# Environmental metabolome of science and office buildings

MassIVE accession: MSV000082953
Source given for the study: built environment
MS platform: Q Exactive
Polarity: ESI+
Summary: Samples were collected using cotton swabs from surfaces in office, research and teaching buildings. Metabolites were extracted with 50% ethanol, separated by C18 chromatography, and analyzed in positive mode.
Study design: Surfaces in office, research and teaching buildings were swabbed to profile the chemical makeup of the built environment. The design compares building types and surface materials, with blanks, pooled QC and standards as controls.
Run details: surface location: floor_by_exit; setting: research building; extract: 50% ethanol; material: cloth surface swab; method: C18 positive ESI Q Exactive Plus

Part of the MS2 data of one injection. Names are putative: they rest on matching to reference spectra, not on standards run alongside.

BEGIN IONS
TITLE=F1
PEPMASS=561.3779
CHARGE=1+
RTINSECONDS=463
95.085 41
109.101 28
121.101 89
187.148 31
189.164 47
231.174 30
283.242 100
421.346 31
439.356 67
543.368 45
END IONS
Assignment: Fragments: 543.368 C33H51O6+, 439.356 C30H47O2+, 283.242 C21H31+, 189.164 C14H21+, 121.101 C9H13+, 95.085 C7H11+. Ion formula C33H53O7+; adduct and structure open. (p = 0.93)

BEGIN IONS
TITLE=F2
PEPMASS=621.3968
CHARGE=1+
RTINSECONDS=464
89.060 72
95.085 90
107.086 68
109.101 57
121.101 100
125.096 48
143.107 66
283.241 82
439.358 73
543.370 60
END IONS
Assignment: Fragments: 439.358 C30H47O2+, 283.241 C21H31+, 121.101 C9H13+, 95.085 C7H11+. Level 3: C35H56O9 | [M+H]+ | C=C(C)C(O)CCC(C)(O)C1(O)CCC2(C)C1C(OC(C)=O)CC1C3(C)CCC(OC(=O)CC(=O)O)C(C)(C)C3CCC12C or isomer. Class: Prenol lipids.

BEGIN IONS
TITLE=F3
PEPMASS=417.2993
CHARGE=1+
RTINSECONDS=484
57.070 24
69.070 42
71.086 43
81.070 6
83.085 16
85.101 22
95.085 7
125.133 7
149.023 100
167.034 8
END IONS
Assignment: Assigned ions: 149.023 C8H5O3+, 71.086 C5H11+, 69.070 C5H9+. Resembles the [M+H]+ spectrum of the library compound (CC(CC(=O)OCC=CCO)C1CCC2C3CCC4CC(O)CCC4(C)C3CCC12C, m/z 433.3312); the precursor differs by -CH4. So [M+H]+ of C26H40O4. The link is tentative.

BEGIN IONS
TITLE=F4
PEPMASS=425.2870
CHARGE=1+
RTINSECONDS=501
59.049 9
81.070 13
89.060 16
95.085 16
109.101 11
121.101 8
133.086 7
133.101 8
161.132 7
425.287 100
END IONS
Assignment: Fragments: 95.085 C7H11+, 81.070 C6H9+. Ion formula C24H41O6+; adduct and structure open. Likely class: Prenol lipids. (p = 0.98)

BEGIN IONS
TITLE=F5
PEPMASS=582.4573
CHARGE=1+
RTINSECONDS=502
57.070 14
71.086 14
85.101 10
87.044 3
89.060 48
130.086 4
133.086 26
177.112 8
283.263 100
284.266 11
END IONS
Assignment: Fragment formulas: 283.263 C18H35O2+, 133.086 C6H13O3+, 89.060 C4H9O2+. Ion formula C30H64NO9+; adduct and structure open. (p = 0.98)

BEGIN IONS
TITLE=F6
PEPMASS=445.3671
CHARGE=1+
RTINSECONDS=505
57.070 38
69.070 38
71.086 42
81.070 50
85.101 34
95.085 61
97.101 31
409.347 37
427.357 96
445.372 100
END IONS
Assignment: Assigned ions: 427.357 C29H47O2+, 95.085 C7H11+, 81.070 C6H9+, 71.086 C5H11+. Level 3: related to the [M+H]+ ion of Ergosterol peroxide, CC(C)C(C)C=CC(C)C1CCC2C1(C)CCC1C23C=CC2(CC(O)CCC12C)OO3, with +CH4 (+16.0313 Da). Likely C29H48O3, observed as [M+H]+. The formula is firmer than the structure.

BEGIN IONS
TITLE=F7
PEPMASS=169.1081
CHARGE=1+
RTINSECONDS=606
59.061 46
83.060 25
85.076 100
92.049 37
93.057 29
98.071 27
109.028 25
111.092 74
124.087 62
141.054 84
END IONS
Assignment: Fragment formulas: 124.087 C6H10N3+, 111.092 C6H11N2+, 98.071 C4H8N3+, 92.049 C6H6N+, 85.076 C4H9N2+, 59.061 C2H7N2+. Ion formula C7H13N4O+; adduct and structure open. (p = 0.96)
